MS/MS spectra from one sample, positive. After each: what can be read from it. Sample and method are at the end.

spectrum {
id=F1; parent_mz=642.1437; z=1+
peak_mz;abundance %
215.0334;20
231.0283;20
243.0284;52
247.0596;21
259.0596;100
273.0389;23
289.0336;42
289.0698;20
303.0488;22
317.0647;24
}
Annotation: C30H28NO15+; most likely C30H24O15 as [M+NH4]+. No structure assigned. Class: Naphthopyrans. Estimated probability 0.99. Observed at 286 s.
Peak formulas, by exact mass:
  215.0334 C12H7O4+
  231.0283 C12H7O5+
  243.0284 C13H7O5+
  247.0596 C13H11O5+
  259.0596 C14H11O5+
  273.0389 C14H9O6+
  289.0336 C14H9O7+
  289.0698 C15H13O6+
  303.0488 C15H11O7+
  317.0647 C16H13O7+

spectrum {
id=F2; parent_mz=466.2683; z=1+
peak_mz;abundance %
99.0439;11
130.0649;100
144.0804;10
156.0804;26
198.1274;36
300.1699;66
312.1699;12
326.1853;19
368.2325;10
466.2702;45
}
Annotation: C27H36N3O4+; most likely C27H35N3O4 as [M+H]+. No structure assigned. Estimated probability 0.94. Observed at 282 s.
Peak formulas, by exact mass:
  99.0439 C5H7O2+
  130.0649 C9H8N+
  144.0804 C10H10N+
  156.0804 C11H10N+
  198.1274 C14H16N+
  300.1699 C17H22N3O2+
  312.1699 C18H22N3O2+
  326.1853 C19H24N3O2+
  368.2325 C22H30N3O2+ loss of C5H6O2
  466.2702 C27H36N3O4+ precursor

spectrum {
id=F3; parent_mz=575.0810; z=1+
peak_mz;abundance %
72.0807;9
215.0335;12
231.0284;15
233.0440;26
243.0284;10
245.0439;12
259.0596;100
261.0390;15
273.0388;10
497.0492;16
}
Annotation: C29H19O13+; most likely C29H18O13 as [M+H]+. No structure assigned. Estimated probability 0.95. Observed at 284 s.
Peak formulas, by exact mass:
  215.0335 C12H7O4+
  231.0284 C12H7O5+
  233.0440 C12H9O5+
  243.0284 C13H7O5+
  245.0439 C13H9O5+
  259.0596 C14H11O5+
  261.0390 C13H9O6+
  273.0388 C14H9O6+

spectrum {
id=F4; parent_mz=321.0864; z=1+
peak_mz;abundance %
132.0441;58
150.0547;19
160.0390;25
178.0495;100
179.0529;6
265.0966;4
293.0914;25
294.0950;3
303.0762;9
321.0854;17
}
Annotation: Ion formula C18H13N2O4+; adduct and structure open. Estimated probability 0.99. Observed at 285 s.
Peak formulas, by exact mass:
  132.0441 C8H6NO+
  150.0547 C8H8NO2+
  160.0390 C9H6NO2+
  178.0495 C9H8NO3+
  265.0966 C16H13N2O2+ loss of C2O2
  293.0914 C17H13N2O3+ loss of CO
  303.0762 C18H11N2O3+ loss of H2O
  321.0854 C18H13N2O4+ precursor

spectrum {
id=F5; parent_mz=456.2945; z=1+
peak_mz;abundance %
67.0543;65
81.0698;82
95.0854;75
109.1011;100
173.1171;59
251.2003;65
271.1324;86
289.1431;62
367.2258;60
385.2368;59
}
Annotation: C24H42NO7+; most likely C24H38O7 as [M+NH4]+. No structure assigned. Estimated probability 0.97. Observed at 284 s.
Peak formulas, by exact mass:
  67.0543 C5H7+
  81.0698 C6H9+
  95.0854 C7H11+
  109.1011 C8H13+
  173.1171 C9H17O3+
  251.2003 C16H27O2+
  367.2258 C24H31O3+ loss of H11NO4
  385.2368 C24H33O4+ loss of H9NO3

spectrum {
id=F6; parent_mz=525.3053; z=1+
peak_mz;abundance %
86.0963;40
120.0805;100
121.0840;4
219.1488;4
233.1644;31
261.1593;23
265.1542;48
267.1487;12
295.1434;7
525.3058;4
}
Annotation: C29H41N4O5+; most likely C29H40N4O5 as [M+H]+. No structure assigned. Estimated probability 0.96. Observed at 284 s.
Peak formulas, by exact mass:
  86.0963 C5H12N+
  120.0805 C8H10N+
  219.1488 C13H19N2O+
  233.1644 C14H21N2O+
  261.1593 C15H21N2O2+
  265.1542 C14H21N2O3+
  267.1487 C17H19N2O+
  295.1434 C18H19N2O2+
  525.3058 C29H41N4O5+ precursor

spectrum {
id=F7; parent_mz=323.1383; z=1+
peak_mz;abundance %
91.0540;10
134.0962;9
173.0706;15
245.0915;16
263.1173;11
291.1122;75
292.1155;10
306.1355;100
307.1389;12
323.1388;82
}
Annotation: Ion formula C19H19N2O3+; adduct and structure open. Estimated probability 1.00. Observed at 286 s.
Peak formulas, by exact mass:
  91.0540 C7H7+
  134.0962 C9H12N+
  173.0706 C10H9N2O+
  245.0915 C13H13N2O3+ loss of C6H6
  263.1173 C17H15N2O+ loss of C2H4O2
  291.1122 C18H15N2O2+ loss of CH4O
  306.1355 C19H18N2O2+•
  323.1388 C19H19N2O3+ precursor

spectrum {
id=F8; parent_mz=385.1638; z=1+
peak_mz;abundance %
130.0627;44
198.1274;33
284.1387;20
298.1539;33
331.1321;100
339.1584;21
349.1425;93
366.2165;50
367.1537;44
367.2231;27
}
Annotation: Ion formula C22H25O6+; adduct and structure open. Estimated probability 0.97. Observed at 288 s.
Peak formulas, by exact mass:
  331.1321 C22H19O3+ loss of 3 H2O
  339.1584 C21H23O4+ loss of CH2O2
  349.1425 C22H21O4+ loss of 2 H2O
  367.1537 C22H23O5+ loss of H2O

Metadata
Species named by the depositors: Alternaria
Mass spectrometer: Q Exactive
Preparation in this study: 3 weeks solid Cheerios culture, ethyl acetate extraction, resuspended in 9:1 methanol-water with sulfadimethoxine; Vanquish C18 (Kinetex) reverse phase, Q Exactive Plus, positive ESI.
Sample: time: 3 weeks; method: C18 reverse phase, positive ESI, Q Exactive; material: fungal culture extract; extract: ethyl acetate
Study: Chemical and Genetic Fungal Diversity
Repository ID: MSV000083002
